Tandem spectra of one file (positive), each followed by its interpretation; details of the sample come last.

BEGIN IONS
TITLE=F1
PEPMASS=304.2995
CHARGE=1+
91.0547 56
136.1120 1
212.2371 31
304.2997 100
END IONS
The ion is C21H38N+. Likely class: Benzene and substituted derivatives. tR 10.0 min.
Assigned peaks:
- 304.2997 C21H38N+ (precursor)
- 212.2371 C14H30N+ (C7H8 lost)
- 91.0547 C7H7+

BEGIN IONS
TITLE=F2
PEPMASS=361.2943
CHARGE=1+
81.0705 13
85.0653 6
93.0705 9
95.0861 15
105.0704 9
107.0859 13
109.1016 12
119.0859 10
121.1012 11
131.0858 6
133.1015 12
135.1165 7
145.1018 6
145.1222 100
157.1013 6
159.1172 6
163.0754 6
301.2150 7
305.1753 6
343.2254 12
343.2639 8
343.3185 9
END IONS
The ion is C20H41O5+. This ion alone may not settle the call. tR 10.3 min.
Assigned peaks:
- 159.1172 C12H15+
- 157.1013 C12H13+
- 145.1222 C8H17O2+
- 145.1018 C11H13+
- 135.1165 C10H15+
- 133.1015 C10H13+
- 131.0858 C10H11+
- 121.1012 C9H13+
- 119.0859 C9H11+
- 109.1016 C8H13+
- 107.0859 C8H11+
- 105.0704 C8H9+
- 95.0861 C7H11+
- 93.0705 C7H9+
- 85.0653 C5H9O+
- 81.0705 C6H9+

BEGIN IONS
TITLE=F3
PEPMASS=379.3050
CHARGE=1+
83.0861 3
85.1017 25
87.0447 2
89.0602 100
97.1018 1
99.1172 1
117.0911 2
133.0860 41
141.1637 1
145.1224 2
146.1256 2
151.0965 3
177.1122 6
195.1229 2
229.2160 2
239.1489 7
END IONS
The ion is C20H43O6+. Likely class: Organooxygen compounds. tR 10.3 min.
Assigned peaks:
- 239.1489 C10H23O6+ (C10H20 lost)
- 177.1122 C8H17O4+
- 133.0860 C6H13O3+
- 89.0602 C4H9O2+
- 85.1017 C6H13+

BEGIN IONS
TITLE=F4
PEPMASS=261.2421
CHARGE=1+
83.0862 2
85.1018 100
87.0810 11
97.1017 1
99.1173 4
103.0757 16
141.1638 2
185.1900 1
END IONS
Likely formula C15H32O3 ([M+H]+, ion C15H33O3+). tR 10.5 min.
Assigned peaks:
- 103.0757 C5H11O2+ (C10H22O lost)
- 99.1173 C7H15+ (C8H18O3 lost)
- 87.0810 C5H11O+ (C10H22O2 lost)
- 85.1018 C6H13+ (C9H20O3 lost)
Possible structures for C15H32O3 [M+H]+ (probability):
- CCCCCCCCCCOCCOCC(C)O (in silico) (0.12)
- not listed (0.88)

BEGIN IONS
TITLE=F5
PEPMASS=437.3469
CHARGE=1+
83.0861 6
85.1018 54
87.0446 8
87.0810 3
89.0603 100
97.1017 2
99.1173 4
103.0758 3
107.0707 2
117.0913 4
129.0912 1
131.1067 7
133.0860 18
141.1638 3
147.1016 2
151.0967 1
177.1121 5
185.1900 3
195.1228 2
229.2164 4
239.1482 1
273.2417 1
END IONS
The ion is C23H49O7+. Likely class: Organooxygen compounds. tR 10.5 min.
Assigned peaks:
- 229.2164 C14H29O2+
- 177.1121 C8H17O4+
- 133.0860 C6H13O3+
- 131.1067 C7H15O2+
- 117.0913 C6H13O2+
- 89.0603 C4H9O2+
- 87.0446 C4H7O2+
- 85.1018 C6H13+
- 83.0861 C6H11+

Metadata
Source given for the study: environmental samples
Instrument: Q Exactive
Preparation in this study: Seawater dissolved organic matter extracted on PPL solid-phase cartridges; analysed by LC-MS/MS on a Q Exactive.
Extract: PPL solid phase extraction
Setting: coastal survey (SMART)
Material: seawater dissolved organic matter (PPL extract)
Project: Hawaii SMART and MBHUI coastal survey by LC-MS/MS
